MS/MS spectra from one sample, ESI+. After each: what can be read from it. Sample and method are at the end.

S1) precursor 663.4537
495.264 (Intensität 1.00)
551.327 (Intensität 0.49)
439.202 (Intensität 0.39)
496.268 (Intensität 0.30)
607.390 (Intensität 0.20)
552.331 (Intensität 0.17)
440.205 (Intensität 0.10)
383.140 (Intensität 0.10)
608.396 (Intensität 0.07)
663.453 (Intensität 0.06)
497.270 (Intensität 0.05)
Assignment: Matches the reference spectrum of Tris(2,4-di-tert-butylphenyl)phosphate. Formula C42H63O4P, ion [M+H]+, structure CC(C)(C)c1ccc(OP(=O)(Oc2ccc(C(C)(C)C)cc2C(C)(C)C)Oc2ccc(C(C)(C)C)cc2C(C)(C)C)c(C(C)(C)C)c1. No standard was run, so an isomer is possible. Compound class: Organic acids and derivatives > Organic phosphoric acids and derivatives. Retention time: 615 s.
Annotated peaks: 383.140 C22H24O4P+ | 439.202 C26H32O4P+ | 495.264 C30H40O4P+ | 551.327 C34H48O4P+ | 607.390 C38H56O4P+ (loss of C4H8) | 663.453 C42H64O4P+ precursor

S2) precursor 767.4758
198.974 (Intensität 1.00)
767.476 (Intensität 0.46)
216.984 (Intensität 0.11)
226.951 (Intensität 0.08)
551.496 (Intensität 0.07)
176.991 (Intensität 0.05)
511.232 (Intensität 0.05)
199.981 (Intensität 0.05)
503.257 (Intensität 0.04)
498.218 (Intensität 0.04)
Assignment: Unknown. Retention time: 709 s.

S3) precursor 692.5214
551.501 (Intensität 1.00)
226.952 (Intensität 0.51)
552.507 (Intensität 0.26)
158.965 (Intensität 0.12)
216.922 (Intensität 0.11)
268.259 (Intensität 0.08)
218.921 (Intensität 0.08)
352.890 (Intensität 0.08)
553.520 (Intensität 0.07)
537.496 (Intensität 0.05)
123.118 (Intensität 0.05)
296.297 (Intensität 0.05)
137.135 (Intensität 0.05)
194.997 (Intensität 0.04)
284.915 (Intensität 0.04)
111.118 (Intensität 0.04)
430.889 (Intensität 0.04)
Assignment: Lipid: PE 32:0 (C37H74NO8P, [M+H]+). Retention time: 733 s.
Annotated peaks: 111.118 C8H15+ | 123.118 C9H15+ | 296.297 C19H38NO+ | 551.501 C35H67O4+ | 553.520 C35H69O4+

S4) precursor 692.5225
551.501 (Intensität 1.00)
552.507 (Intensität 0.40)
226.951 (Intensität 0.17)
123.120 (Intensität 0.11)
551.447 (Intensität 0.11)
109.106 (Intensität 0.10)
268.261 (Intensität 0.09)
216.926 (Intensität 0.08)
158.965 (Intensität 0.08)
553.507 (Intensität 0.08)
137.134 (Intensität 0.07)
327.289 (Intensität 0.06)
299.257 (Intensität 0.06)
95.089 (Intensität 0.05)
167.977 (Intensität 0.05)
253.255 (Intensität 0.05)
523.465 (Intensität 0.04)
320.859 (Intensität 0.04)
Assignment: PE 32:0, C37H74NO8P, [M+H]+; phosphatidylethanolamine by its class-specific fragments. Only the total of carbons and double bonds is known. Retention time: 732 s.
Annotated peaks: 137.134 C10H17+ | 253.255 C17H33O+ | 299.257 C18H35O3+ | 327.289 C20H39O3+ | 551.447 C30H64O6P+ | 551.501 C35H67O4+

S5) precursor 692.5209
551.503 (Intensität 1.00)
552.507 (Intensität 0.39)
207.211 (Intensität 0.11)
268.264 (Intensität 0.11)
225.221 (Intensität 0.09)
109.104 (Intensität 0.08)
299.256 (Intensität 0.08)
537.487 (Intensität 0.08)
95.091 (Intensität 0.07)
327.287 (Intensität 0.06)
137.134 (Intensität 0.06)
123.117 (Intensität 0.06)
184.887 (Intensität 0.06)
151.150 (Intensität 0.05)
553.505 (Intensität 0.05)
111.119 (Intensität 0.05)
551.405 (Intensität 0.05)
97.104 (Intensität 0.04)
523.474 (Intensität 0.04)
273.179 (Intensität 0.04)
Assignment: Fragments are those of a phosphatidylethanolamine. Mass fits PE 32:0, C37H74NO8P, as [M+H]+. Retention time: 730 s.
Annotated peaks: 123.117 C9H15+ | 137.134 C10H17+ | 151.150 C11H19+ | 207.211 C15H27+ | 225.221 C15H29O+ | 268.264 C17H34NO+ | 327.287 C20H39O3+ | 523.474 C33H63O4+ | 537.487 C34H65O4+ | 551.405 C29H60O7P+ | 551.503 C35H67O4+

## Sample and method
Sample origin: Bacillus subtilis
Mass spectrometer: maXis
Strain: EA-CB0015
Genotype: morphotype T
Study: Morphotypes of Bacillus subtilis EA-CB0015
